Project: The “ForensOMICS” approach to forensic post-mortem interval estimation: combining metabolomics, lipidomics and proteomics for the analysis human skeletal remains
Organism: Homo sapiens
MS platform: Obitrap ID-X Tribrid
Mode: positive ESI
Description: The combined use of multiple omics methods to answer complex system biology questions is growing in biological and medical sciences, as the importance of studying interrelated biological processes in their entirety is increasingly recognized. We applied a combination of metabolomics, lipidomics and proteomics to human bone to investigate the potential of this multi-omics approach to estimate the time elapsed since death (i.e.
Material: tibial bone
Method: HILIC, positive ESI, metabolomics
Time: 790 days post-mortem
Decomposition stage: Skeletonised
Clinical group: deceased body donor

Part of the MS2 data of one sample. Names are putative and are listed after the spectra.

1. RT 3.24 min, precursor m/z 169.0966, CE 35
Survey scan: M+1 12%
m/z 55.054 <4> [C4H7+]  70.065 <79> [C4H8N+]  82.065 <20> [C5H8N+]  98.060 <100> [C5H8NO+]  99.091 <82> [C5H11N2+]  100.075 <38> [C5H10NO+]  126.054 <5> [C6H8NO2+]  141.101 <11> [C7H13N2O+]  169.096 <55> [C8H13N2O2+ (precursor)]
2. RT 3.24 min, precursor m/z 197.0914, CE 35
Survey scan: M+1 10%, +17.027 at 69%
m/z 70.065 <34> [C4H8N+]  98.060 <100> [C5H8NO+]  126.054 <23> [C6H8NO2+]
3. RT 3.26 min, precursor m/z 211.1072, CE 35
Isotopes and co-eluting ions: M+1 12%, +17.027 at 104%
m/z 70.065 <100> [C4H8N+]  112.075 <94> [C6H10NO+]  140.070 <36> [C7H10NO2+]
4. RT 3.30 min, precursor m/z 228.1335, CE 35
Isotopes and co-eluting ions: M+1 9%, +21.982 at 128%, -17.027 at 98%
m/z 70.065 <100> [C4H8N+]  112.075 <96> [C6H10NO+]  140.070 <68> [C7H10NO2+]
5. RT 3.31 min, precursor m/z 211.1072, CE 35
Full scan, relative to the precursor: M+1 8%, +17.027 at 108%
m/z 70.065 <100> [C4H8N+]  82.064 <6> [C5H8N+]  102.988 <6>  112.075 <70> [C6H10NO+]  140.070 <38> [C7H10NO2+]  202.098 <7>
6. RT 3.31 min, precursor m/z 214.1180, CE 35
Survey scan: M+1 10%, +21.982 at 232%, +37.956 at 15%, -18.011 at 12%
m/z 70.065 <24> [C4H8N+]  98.059 <100> [C5H8NO+]  126.054 <41> [C6H8NO2+]  169.096 <14> [C8H13N2O2+]
7. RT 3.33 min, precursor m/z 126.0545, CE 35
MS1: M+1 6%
m/z 53.038 <11> [C4H5+]  54.034 <4> [C3H4N+]  55.018 <2> [C3H3O+]  55.054 <2> [C4H7+]  56.049 <5> [C3H6N+]  57.033 <2> [C3H5O+]  58.065 <2>  68.997 <2> [C3HO2+]  70.065 <13> [C4H8N+]  71.012 <10> [C3H3O2+]  72.105 <1>  80.049 <4> [C5H6N+]  81.033 <5> [C5H5O+]  98.059 <7> [C5H8NO+]  108.044 <4> [C6H6NO+]  109.028 <4> [C6H5O2+]  126.054 <100> [C6H8NO2+ (precursor)]
8. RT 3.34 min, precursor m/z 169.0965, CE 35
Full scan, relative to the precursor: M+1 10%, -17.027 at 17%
m/z 70.065 <61> [C4H8N+]  98.060 <100> [C5H8NO+]  126.054 <5> [C6H8NO2+]
9. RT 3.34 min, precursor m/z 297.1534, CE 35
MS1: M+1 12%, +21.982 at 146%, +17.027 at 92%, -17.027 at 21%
m/z 78.068 <24>  84.021 <25>  89.059 <57> [C4H9O2+]  103.039 <100> [C4H7O3+]  133.085 <41> [C6H13O3+]  209.963 <25>  221.901 <24>
10. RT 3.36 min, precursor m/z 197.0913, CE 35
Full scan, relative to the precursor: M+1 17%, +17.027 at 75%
m/z 70.065 <31> [C4H8N+]  98.060 <100> [C5H8NO+]  126.054 <22> [C6H8NO2+]
11. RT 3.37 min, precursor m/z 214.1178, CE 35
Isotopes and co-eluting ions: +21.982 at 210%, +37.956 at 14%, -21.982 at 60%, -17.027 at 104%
m/z 70.065 <31> [C4H8N+]  70.067 <6>  77.018 <5>  86.059 <5> [C4H8NO+]  98.060 <100> [C5H8NO+]  101.059 <11> [C5H9O2+]  126.054 <28> [C6H8NO2+]  169.096 <16> [C8H13N2O2+]  186.919 <5>  206.948 <5>
12. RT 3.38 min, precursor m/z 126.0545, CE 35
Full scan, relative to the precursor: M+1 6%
m/z 53.038 <10> [C4H5+]  54.034 <5> [C3H4N+]  55.017 <1> [C3H3O+]  55.054 <2> [C4H7+]  56.049 <6> [C3H6N+]  57.033 <2> [C3H5O+]  58.065 <1>  68.997 <1> [C3HO2+]  70.065 <5> [C4H8N+]  71.012 <6> [C3H3O2+]  80.049 <3> [C5H6N+]  81.033 <7> [C5H5O+]  81.044 <1>  84.959 <1>  98.060 <2> [C5H8NO+]  108.044 <4> [C6H6NO+]  109.028 <2> [C6H5O2+]  126.054 <100> [C6H8NO2+ (precursor)]
13. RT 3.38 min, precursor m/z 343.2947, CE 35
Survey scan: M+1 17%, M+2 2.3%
m/z 240.231 <100> [C15H30NO+]
14. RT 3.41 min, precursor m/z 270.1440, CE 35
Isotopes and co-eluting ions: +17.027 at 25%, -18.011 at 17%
m/z 67.896 <23>  68.049 <27> [C4H6N+]  70.065 <72> [C4H8N+]  72.080 <100> [C4H10N+]  86.060 <31> [C4H8NO+]  89.059 <26> [C4H9O2+]  103.039 <80> [C4H7O3+]  114.054 <74> [C5H8NO2+]  133.085 <37> [C6H13O3+]  144.987 <27>  181.061 <32> [C8H9N2O3+]  184.918 <24>  207.122 <39>  252.134 <47> [C12H18N3O3+]  270.143 <32> [C12H20N3O4+ (precursor)]
15. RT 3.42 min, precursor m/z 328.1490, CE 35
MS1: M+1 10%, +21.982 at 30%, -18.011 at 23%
m/z 70.065 <57> [C4H8N+]  75.026 <11>  83.106 <8>  86.060 <20> [C4H8NO+]  93.036 <16>  98.060 <100> [C5H8NO+]  98.063 <13>  98.984 <14>  117.072 <10>  126.054 <53> [C6H8NO2+]  185.188 <8>  203.102 <24> [C8H15N2O4+]  211.107 <26> [C10H15N2O3+]  239.101 <12> [C11H15N2O4+]  266.982 <8>  295.259 <8>  300.154 <13> [C13H22N3O5+]  304.231 <8>
16. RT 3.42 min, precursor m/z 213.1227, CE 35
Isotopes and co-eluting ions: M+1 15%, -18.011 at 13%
m/z 66.000 <16>  70.065 <100> [C4H8N+]  86.096 <23> [C5H12N+]  98.060 <75> [C5H8NO+]  99.063 <19>  101.099 <16>
17. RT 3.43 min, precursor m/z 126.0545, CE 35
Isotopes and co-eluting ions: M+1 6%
m/z 53.038 <7> [C4H5+]  54.034 <4> [C3H4N+]  55.018 <2> [C3H3O+]  55.054 <3> [C4H7+]  56.049 <6> [C3H6N+]  57.033 <3> [C3H5O+]  58.065 <2>  68.997 <3> [C3HO2+]  70.065 <5> [C4H8N+]  71.012 <7> [C3H3O2+]  80.049 <5> [C5H6N+]  81.033 <8> [C5H5O+]  98.060 <2> [C5H8NO+]  108.044 <5> [C6H6NO+]  109.028 <2> [C6H5O2+]  126.054 <100> [C6H8NO2+ (precursor)]
18. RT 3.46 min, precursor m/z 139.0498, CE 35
m/z 66.033 <16> [C4H4N+]  68.049 <37> [C4H6N+]  93.044 <91> [C5H5N2+]  95.060 <24> [C5H7N2+]  97.039 <5> [C4H5N2O+]  121.039 <100> [C6H5N2O+]  139.050 <80> [C6H7N2O2+ (precursor)]
19. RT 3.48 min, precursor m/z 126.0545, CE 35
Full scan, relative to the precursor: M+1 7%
m/z 51.020 <1>  53.038 <7> [C4H5+]  54.034 <4> [C3H4N+]  55.054 <3> [C4H7+]  55.897 <1>  56.049 <5> [C3H6N+]  57.033 <1> [C3H5O+]  68.997 <2> [C3HO2+]  70.065 <4> [C4H8N+]  71.012 <6> [C3H3O2+]  76.879 <1>  80.049 <3> [C5H6N+]  81.033 <5> [C5H5O+]  98.060 <3> [C5H8NO+]  108.044 <4> [C6H6NO+]  109.028 <2> [C6H5O2+]  122.887 <1>  126.054 <100> [C6H8NO2+ (precursor)]
20. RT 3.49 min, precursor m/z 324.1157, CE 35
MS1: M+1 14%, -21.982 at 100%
m/z 196.057 <5> [C7H11NNaO4+]  221.089 <14> [C9H14N2NaO3+]  253.077 <5> [C9H14N2NaO5+]  267.094 <22> [C10H16N2NaO5+]  324.115 <100> [C12H19N3NaO6+ (precursor)]
21. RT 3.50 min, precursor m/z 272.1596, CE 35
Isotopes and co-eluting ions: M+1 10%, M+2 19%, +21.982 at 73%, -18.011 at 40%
m/z 59.060 <5> [C2H7N2+]  86.060 <100> [C4H8NO+]  131.081 <70> [C5H11N2O2+]
22. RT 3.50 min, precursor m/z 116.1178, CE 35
m/z 56.059 <2>  57.070 <25> [C4H9+]  60.055 <24>  68.924 <2>  70.065 <25> [C4H8N+]  74.096 <25> [C4H12N+]  99.091 <11> [C5H11N2+]  113.012 <3>  116.118 <100> [C5H14N3+ (precursor)]

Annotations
1 (169.0966): Ion formula C8H13N2O2+; adduct and structure open.
2 (197.0914): Ion formula C9H13N2O3+; adduct and structure open.
Structure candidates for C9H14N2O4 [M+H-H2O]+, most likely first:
- 2-[[2-(2-oxopyrrolidin-1-yl)acetyl]amino]propanoic acid, CC(NC(=O)CN1CCCC1=O)C(=O)O (0.23)
- none of these (0.77)
3 (211.1072): Ion formula C10H15N2O3+; adduct and structure open.
Structure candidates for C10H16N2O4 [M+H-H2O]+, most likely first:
- CC(=O)N1CCCC1C(=O)NC(C)C(=O)O (in silico) (0.15)
- none of these (0.85)
4 (228.1335): Ion C10H18N3O3+, likely [M+H]+ of C10H17N3O3; structure open.
Structure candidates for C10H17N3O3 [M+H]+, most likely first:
- CC(=O)N1CCCC1C(=O)NC(C)C(N)=O (in silico) (0.16)
- none of these (0.84)
5 (211.1072): Ion formula C10H15N2O3+; adduct and structure open.
Structure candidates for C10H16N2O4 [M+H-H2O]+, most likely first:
- CC(=O)N1CCCC1C(=O)NC(C)C(=O)O (in silico) (0.15)
- none of these (0.85)
6 (214.1180): Ion C9H16N3O3+, likely [M+H]+ of C9H15N3O3; structure open.
Structure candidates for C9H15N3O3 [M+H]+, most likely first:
- CC(NC(=O)C1CCCN1C=O)C(N)=O (in silico) (0.13)
- 2-[[2-(2-oxopyrrolidin-1-yl)acetyl]amino]propanamide, CC(NC(=O)CN1CCCC1=O)C(N)=O (0.08)
- none of these (0.79)
7 (126.0545): Ion formula C6H8NO2+; adduct and structure open.
8 (169.0965): Ion formula C8H13N2O2+; adduct and structure open.
9 (297.1534): Ion formula C12H25O8+; adduct and structure open.
10 (197.0913): Ion formula C9H13N2O3+; adduct and structure open.
Structure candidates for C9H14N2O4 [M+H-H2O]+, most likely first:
- 2-[[2-(2-oxopyrrolidin-1-yl)acetyl]amino]propanoic acid, CC(NC(=O)CN1CCCC1=O)C(=O)O (0.23)
- none of these (0.77)
11 (214.1178): Ion formula C9H16N3O3+; adduct and structure open. Class: Carboxylic acids and derivatives.
12 (126.0545): Ion formula C6H8NO2+; adduct and structure open.
13 (343.2947): Putatively Lauramidopropyl betaine (C19H39N2O3, [M]+): CCCCCCCCCCCC(=O)NCCC[N+](C)(C)CC(=O)O The spectrum does not place double bonds or branches.
14 (270.1440): Ion C12H20N3O4+, likely [M+H]+ of C12H19N3O4; structure open.
15 (328.1490): Ion C14H22N3O6+, likely [M+H]+ of C14H21N3O6; structure open.
Structure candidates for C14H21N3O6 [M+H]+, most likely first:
- CC(NC(=O)C1CC(O)CN1C(=O)C1CCCN1C=O)C(=O)O (in silico) (0.22)
- none of these (0.78)
16 (213.1227): Ion C10H17N2O3+, likely [M+H]+ of C10H16N2O3; structure open. Class: Carboxylic acids and derivatives.
Structure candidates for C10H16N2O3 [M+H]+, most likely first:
- 2-(morpholine-4-carbonyl)pyrrolidine-1-carbaldehyde, O=CN1CCCC1C(=O)N1CCOCC1 (0.23)
- Pro-Pro, O=C(O)C1CCCN1C(=O)C1CCCN1 (0.05)
- none of these (0.72)
17 (126.0545): Ion formula C6H8NO2+; adduct and structure open.
18 (139.0498): Urocanic acid, C6H6N2O2, [M+H]+, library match (level 2). SMILES O=C(O)C=Cc1cnc[nH]1
19 (126.0545): Ion formula C6H8NO2+; adduct and structure open.
20 (324.1157): Ion C12H19N3NaO6+, likely [M+Na]+ of C12H19N3O6; structure open.
Structure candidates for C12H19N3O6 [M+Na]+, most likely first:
- CC(=O)N1CC(O)CC1C(=O)NC(C)C(=O)NCC(=O)O (in silico) (0.10)
- none of these (0.90)
21 (272.1596): Ion C12H22N3O4+, likely [M+H]+ of C12H21N3O4; structure open.
22 (116.1178): Ion C5H14N3+, likely [M+H]+ of C5H13N3; structure open. Class: Organonitrogen compounds.
Structure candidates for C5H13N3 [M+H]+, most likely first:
- 2-butylguanidine, CCCCN=C(N)N (0.22)
- none of these (0.78)
